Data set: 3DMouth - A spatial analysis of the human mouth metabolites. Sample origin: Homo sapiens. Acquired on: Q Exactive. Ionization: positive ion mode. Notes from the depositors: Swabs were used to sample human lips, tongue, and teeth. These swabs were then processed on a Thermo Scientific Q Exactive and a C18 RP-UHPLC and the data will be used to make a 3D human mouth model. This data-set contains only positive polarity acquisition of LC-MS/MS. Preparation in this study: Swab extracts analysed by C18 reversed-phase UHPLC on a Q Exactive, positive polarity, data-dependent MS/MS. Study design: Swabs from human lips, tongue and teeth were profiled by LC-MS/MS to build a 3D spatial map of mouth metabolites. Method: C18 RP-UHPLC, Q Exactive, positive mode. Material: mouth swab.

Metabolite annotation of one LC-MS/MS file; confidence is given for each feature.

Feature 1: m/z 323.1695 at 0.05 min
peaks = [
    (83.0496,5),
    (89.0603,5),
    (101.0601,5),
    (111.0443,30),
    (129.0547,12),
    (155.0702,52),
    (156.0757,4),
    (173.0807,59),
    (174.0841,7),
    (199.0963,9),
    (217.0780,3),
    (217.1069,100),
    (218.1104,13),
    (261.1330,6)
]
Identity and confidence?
Ion formula C14H27O8+; adduct and structure open.
Peak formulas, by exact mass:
- 83.0496 C5H7O+
- 89.0603 C4H9O2+
- 101.0601 C5H9O2+
- 111.0443 C6H7O2+
- 129.0547 C6H9O3+
- 217.1069 C10H17O5+
- 261.1330 C12H21O6+ (C2H6O2 lost)

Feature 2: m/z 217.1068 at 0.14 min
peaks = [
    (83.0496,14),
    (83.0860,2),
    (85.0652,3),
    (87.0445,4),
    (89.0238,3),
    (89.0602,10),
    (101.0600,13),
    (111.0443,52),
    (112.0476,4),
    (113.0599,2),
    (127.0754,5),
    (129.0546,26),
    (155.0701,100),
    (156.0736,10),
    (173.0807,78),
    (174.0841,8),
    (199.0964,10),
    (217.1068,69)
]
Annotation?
Ion formula C10H17O5+; adduct and structure open. Possibly formed in the source.
Peak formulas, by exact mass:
- 83.0496 C5H7O+
- 89.0602 C4H9O2+
- 101.0600 C5H9O2+
- 111.0443 C6H7O2+
- 127.0754 C7H11O2+ (C3H6O3 lost)
- 129.0546 C6H9O3+ (C4H8O2 lost)
- 199.0964 C10H15O4+ (H2O lost)
- 217.1068 C10H17O5+ precursor

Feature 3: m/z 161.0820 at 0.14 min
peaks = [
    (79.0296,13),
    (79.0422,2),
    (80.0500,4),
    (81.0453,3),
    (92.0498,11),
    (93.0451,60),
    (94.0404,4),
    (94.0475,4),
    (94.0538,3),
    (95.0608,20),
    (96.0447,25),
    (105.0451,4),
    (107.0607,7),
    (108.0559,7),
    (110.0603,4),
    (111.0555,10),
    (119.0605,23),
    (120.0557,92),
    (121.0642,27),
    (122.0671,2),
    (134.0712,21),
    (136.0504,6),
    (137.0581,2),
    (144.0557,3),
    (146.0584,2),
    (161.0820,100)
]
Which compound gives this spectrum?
Ion formula C8H9N4+; adduct and structure open.
Peak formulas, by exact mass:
- 79.0296 C4H3N2+ (C4H6N2 lost)
- 92.0498 C6H6N+ (C2H3N3 lost)
- 93.0451 C5H5N2+ (C3H4N2 lost)
- 94.0404 C4H4N3+ (C4H5N lost)
- 95.0608 C5H7N2+ (C3H2N2 lost)
- 105.0451 C6H5N2+ (C2H4N2 lost)
- 107.0607 C6H7N2+ (C2H2N2 lost)
- 108.0559 C5H6N3+ (C3H3N lost)
- 119.0605 C7H7N2+ (CH2N2 lost)
- 120.0557 C6H6N3+ (C2H3N lost)
- 134.0712 C7H8N3+ (HCN lost)
- 161.0820 C8H9N4+ precursor

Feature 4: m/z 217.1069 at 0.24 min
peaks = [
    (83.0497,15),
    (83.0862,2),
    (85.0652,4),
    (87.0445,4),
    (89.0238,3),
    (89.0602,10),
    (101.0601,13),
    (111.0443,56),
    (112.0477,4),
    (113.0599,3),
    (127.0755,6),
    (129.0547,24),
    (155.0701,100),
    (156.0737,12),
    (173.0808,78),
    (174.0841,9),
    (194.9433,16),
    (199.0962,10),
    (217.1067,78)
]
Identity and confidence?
Ion formula C10H17O5+; adduct and structure open.
Peak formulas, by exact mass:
- 83.0497 C5H7O+
- 89.0602 C4H9O2+
- 101.0601 C5H9O2+
- 111.0443 C6H7O2+
- 127.0755 C7H11O2+ (C3H6O3 lost)
- 129.0547 C6H9O3+ (C4H8O2 lost)
- 199.0962 C10H15O4+ (H2O lost)
- 217.1067 C10H17O5+ precursor

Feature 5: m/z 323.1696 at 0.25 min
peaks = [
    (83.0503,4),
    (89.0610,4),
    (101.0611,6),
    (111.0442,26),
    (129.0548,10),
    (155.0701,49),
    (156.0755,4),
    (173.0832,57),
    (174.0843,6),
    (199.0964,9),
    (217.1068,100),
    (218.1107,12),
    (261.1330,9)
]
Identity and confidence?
Ion formula C14H27O8+; adduct and structure open.
Peak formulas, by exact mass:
- 89.0610 C4H9O2+
- 101.0611 C5H9O2+
- 111.0442 C6H7O2+
- 129.0548 C6H9O3+
- 217.1068 C10H17O5+
- 261.1330 C12H21O6+ (C2H6O2 lost)

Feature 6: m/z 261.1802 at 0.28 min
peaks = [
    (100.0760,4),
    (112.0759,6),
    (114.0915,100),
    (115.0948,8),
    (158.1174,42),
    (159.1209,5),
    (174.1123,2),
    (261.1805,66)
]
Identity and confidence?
C12H25N2O4+; most likely C12H24N2O4 as [M+H]+. No structure assigned.
Peak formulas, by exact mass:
- 100.0760 C5H10NO+
- 112.0759 C6H10NO+
- 114.0915 C6H12NO+
- 158.1174 C8H16NO2+
- 261.1805 C12H25N2O4+ precursor
Candidates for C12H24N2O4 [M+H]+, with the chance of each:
- [O-][N+]1(CCOCCN2CCOCC2)CCOCC1 (in silico) (12%)
- not listed (88%)

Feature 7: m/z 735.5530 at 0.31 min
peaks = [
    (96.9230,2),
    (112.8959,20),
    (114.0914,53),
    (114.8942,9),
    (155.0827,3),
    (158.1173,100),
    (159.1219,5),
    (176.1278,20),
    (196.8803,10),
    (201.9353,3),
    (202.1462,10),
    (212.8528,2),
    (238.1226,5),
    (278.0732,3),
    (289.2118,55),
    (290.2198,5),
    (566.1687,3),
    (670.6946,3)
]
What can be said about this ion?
Unknown.

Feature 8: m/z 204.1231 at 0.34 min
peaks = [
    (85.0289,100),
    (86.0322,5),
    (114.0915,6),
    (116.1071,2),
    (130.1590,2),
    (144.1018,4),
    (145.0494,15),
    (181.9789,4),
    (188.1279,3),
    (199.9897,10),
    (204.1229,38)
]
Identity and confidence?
Ion formula C9H18NO4+; adduct and structure open.
Peak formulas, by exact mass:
- 85.0289 C4H5O2+
- 114.0915 C6H12NO+ (C3H6O3 lost)
- 145.0494 C6H9O4+ (C3H9N lost)
- 204.1229 C9H18NO4+ precursor
Candidates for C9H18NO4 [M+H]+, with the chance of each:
- Acetylcarnitine, CC(=O)OC(CC(=O)O)C[N+](C)(C)C (30%)
- not listed (70%)

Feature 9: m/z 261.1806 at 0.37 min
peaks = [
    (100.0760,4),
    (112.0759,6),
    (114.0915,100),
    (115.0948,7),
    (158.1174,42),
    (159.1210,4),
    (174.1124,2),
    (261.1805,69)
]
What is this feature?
C12H25N2O4+; most likely C12H24N2O4 as [M+H]+. No structure assigned.
Peak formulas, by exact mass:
- 100.0760 C5H10NO+
- 112.0759 C6H10NO+
- 114.0915 C6H12NO+
- 158.1174 C8H16NO2+
- 261.1805 C12H25N2O4+ precursor
Candidates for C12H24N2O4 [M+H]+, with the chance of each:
- [O-][N+]1(CCOCCN2CCOCC2)CCOCC1 (in silico) (12%)
- not listed (88%)

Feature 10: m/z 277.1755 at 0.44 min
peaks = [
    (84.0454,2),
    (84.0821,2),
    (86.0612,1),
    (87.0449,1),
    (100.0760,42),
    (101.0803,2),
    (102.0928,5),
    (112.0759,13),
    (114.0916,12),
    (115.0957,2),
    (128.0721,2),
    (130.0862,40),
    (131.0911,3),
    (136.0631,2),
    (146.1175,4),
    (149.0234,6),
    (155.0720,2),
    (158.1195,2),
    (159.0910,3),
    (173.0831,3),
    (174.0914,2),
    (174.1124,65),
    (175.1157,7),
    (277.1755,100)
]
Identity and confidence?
C12H25N2O5+; most likely C12H24N2O5 as [M+H]+. No structure assigned.
Peak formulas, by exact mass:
- 100.0760 C5H10NO+
- 102.0928 C5H12NO+
- 112.0759 C6H10NO+
- 114.0916 C6H12NO+
- 130.0862 C6H12NO2+
- 146.1175 C7H16NO2+
- 149.0234 C8H5O3+
- 174.1124 C8H16NO3+
- 277.1755 C12H25N2O5+ precursor
Candidates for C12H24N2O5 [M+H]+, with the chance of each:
- [O-][N+]1(CCOCC[N+]2([O-])CCOCC2)CCOCC1 (in silico) (15%)
- 4-[2-(2-morpholin-4-yloxyethoxy)ethoxy]morpholine, C(CON1CCOCC1)OCCON1CCOCC1 (4%)
- not listed (81%)

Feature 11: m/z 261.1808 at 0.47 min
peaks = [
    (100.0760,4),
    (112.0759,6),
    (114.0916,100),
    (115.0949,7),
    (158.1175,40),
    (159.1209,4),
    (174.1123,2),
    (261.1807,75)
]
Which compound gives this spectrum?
C12H25N2O4+; most likely C12H24N2O4 as [M+H]+. No structure assigned.
Peak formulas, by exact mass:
- 100.0760 C5H10NO+
- 112.0759 C6H10NO+
- 114.0916 C6H12NO+
- 158.1175 C8H16NO2+
- 261.1807 C12H25N2O4+ precursor
Candidates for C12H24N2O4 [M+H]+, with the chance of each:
- [O-][N+]1(CCOCCN2CCOCC2)CCOCC1 (in silico) (12%)
- not listed (88%)

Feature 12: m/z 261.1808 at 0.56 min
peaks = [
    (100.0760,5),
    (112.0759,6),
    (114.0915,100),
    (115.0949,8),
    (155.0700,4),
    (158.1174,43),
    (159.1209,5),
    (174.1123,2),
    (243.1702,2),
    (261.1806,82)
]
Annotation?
C12H25N2O4+; most likely C12H24N2O4 as [M+H]+. No structure assigned.
Peak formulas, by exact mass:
- 100.0760 C5H10NO+
- 112.0759 C6H10NO+
- 114.0915 C6H12NO+
- 158.1174 C8H16NO2+
- 261.1806 C12H25N2O4+ precursor
Candidates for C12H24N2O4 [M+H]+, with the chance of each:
- [O-][N+]1(CCOCCN2CCOCC2)CCOCC1 (in silico) (12%)
- not listed (88%)

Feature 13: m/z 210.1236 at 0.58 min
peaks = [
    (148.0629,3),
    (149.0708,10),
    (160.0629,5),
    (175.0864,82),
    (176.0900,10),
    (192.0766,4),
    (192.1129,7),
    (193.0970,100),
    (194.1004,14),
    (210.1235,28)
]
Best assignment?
C10H16N3O2+; most likely C10H15N3O2 as [M+H]+. No structure assigned.
Peak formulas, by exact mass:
- 149.0708 C8H9N2O+ (C2H7NO lost)
- 175.0864 C10H11N2O+ (H2O + NH3 lost)
- 192.1129 C10H14N3O+ (H2O lost)
- 193.0970 C10H13N2O2+ (NH3 lost)
- 210.1235 C10H16N3O2+ precursor

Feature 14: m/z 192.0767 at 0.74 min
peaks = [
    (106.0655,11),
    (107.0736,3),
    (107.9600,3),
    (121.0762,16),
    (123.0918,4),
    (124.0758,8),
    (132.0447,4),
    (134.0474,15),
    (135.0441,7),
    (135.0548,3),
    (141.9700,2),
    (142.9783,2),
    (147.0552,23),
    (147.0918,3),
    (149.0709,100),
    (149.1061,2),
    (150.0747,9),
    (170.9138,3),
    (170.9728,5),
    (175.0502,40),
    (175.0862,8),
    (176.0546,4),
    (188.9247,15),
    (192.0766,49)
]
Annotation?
Ion formula C9H10N3O2+; adduct and structure open.
Peak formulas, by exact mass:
- 106.0655 C7H8N+ (C2H2N2O2 lost)
- 121.0762 C7H9N2+ (C2HNO2 lost)
- 124.0758 C7H10NO+ (C2N2O lost)
- 135.0441 C8H7O2+ (CH3N3 lost)
- 147.0552 C8H7N2O+ (CH3NO lost)
- 149.0709 C8H9N2O+ (HNCO lost)
- 175.0502 C9H7N2O2+ (NH3 lost)
- 192.0766 C9H10N3O2+ precursor

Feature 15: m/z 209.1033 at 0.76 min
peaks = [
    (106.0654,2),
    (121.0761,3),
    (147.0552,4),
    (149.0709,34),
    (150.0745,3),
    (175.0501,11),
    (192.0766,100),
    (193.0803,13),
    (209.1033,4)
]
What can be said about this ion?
Ion formula C9H13N4O2+; adduct and structure open.
Peak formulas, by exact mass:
- 149.0709 C8H9N2O+ (CH4N2O lost)
- 192.0766 C9H10N3O2+ (NH3 lost)
- 209.1033 C9H13N4O2+ precursor
Candidates, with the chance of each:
- [3-(carbamoylamino)-4-methylphenyl]urea, Cc1ccc(NC(N)=O)cc1NC(N)=O as [M+H]+ (19%)
- [3-(carbamoylamino)-2-methylphenyl]urea, Cc1c(NC(N)=O)cccc1NC(N)=O as [M+H]+ (6%)
- (3-isocyanato-4-methylphenyl)urea, Cc1ccc(NC(N)=O)cc1N=C=O as [M+NH4]+ (5%)
- not listed (70%)

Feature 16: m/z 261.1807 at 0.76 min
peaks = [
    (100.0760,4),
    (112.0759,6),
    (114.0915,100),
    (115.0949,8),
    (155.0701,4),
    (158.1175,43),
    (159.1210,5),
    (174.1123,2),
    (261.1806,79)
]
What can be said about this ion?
C12H25N2O4+; most likely C12H24N2O4 as [M+H]+. No structure assigned.
Peak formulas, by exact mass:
- 100.0760 C5H10NO+
- 112.0759 C6H10NO+
- 114.0915 C6H12NO+
- 158.1175 C8H16NO2+
- 261.1806 C12H25N2O4+ precursor
Candidates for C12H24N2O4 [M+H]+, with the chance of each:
- [O-][N+]1(CCOCCN2CCOCC2)CCOCC1 (in silico) (12%)
- not listed (88%)

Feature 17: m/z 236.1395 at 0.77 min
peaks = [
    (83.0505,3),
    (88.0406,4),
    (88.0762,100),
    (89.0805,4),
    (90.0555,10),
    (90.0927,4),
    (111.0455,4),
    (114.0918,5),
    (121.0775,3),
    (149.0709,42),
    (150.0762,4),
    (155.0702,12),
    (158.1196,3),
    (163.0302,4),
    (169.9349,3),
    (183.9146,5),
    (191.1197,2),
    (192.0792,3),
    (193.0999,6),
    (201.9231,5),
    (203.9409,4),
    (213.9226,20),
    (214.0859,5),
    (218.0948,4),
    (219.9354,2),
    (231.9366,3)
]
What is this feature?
C12H18N3O2+; most likely C12H17N3O2 as [M+H]+. No structure assigned.
Peak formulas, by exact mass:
- 88.0406 C3H6NO2+
- 88.0762 C4H10NO+
- 90.0555 C3H8NO2+
- 90.0927 C4H12NO+
- 114.0918 C6H12NO+
- 149.0709 C8H9N2O+ (C4H9NO lost)
Candidates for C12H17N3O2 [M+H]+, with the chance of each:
- N-(3-amino-4-methylphenyl)morpholine-4-carboxamide, Cc1ccc(NC(=O)N2CCOCC2)cc1N (23%)
- N-(5-amino-2-methylphenyl)morpholine-4-carboxamide, Cc1ccc(N)cc1NC(=O)N1CCOCC1 (5%)
- not listed (72%)

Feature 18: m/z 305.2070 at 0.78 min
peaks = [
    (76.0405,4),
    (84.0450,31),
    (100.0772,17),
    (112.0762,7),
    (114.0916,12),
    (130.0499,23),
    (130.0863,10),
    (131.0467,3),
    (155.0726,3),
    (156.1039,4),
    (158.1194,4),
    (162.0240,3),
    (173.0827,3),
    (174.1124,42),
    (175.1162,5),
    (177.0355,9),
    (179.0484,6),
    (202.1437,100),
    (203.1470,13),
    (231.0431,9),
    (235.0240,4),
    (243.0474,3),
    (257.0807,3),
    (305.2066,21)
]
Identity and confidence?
Ion C14H29N2O5+; neutral C14H28N2O5, RDBE 2; structure open.
Peak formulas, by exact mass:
- 84.0450 C4H6NO+
- 100.0772 C5H10NO+
- 112.0762 C6H10NO+
- 114.0916 C6H12NO+
- 130.0499 C5H8NO3+
- 130.0863 C6H12NO2+
- 174.1124 C8H16NO3+
- 202.1437 C10H20NO3+
- 305.2066 C14H29N2O5+ precursor

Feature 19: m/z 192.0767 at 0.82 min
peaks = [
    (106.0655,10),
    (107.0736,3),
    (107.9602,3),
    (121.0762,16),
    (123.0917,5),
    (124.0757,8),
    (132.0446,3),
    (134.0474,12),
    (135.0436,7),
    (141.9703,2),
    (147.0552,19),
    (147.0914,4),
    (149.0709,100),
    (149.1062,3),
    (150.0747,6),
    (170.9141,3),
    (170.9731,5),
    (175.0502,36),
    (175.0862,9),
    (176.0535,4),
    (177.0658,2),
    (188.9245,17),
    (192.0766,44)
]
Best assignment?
Ion formula C9H10N3O2+; adduct and structure open.
Peak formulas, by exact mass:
- 106.0655 C7H8N+ (C2H2N2O2 lost)
- 121.0762 C7H9N2+ (C2HNO2 lost)
- 124.0757 C7H10NO+ (C2N2O lost)
- 135.0436 C8H7O2+ (CH3N3 lost)
- 147.0552 C8H7N2O+ (CH3NO lost)
- 149.0709 C8H9N2O+ (HNCO lost)
- 175.0502 C9H7N2O2+ (NH3 lost)
- 192.0766 C9H10N3O2+ precursor

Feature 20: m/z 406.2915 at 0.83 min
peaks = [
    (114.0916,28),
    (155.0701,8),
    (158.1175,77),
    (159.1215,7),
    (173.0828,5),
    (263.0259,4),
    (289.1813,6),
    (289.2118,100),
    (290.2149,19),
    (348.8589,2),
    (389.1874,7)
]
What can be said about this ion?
No annotation.

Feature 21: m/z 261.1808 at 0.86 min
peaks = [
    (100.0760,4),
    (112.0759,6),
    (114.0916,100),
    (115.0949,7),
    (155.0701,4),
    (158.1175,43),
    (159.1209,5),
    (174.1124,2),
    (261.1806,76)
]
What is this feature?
C12H25N2O4+; most likely C12H24N2O4 as [M+H]+. No structure assigned.
Peak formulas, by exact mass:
- 100.0760 C5H10NO+
- 112.0759 C6H10NO+
- 114.0916 C6H12NO+
- 158.1175 C8H16NO2+
- 261.1806 C12H25N2O4+ precursor
Candidates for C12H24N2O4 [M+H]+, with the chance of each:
- [O-][N+]1(CCOCCN2CCOCC2)CCOCC1 (in silico) (12%)
- not listed (88%)

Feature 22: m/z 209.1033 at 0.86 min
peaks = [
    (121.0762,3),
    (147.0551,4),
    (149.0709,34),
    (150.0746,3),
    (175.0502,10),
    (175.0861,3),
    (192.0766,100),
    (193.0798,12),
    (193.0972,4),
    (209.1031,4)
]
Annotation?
Ion formula C9H13N4O2+; adduct and structure open.
Peak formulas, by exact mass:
- 149.0709 C8H9N2O+ (CH4N2O lost)
- 192.0766 C9H10N3O2+ (NH3 lost)
- 209.1031 C9H13N4O2+ precursor
Candidates, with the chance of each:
- [3-(carbamoylamino)-4-methylphenyl]urea, Cc1ccc(NC(N)=O)cc1NC(N)=O as [M+H]+ (19%)
- [3-(carbamoylamino)-2-methylphenyl]urea, Cc1c(NC(N)=O)cccc1NC(N)=O as [M+H]+ (6%)
- (3-isocyanato-4-methylphenyl)urea, Cc1ccc(NC(N)=O)cc1N=C=O as [M+NH4]+ (5%)
- not listed (70%)
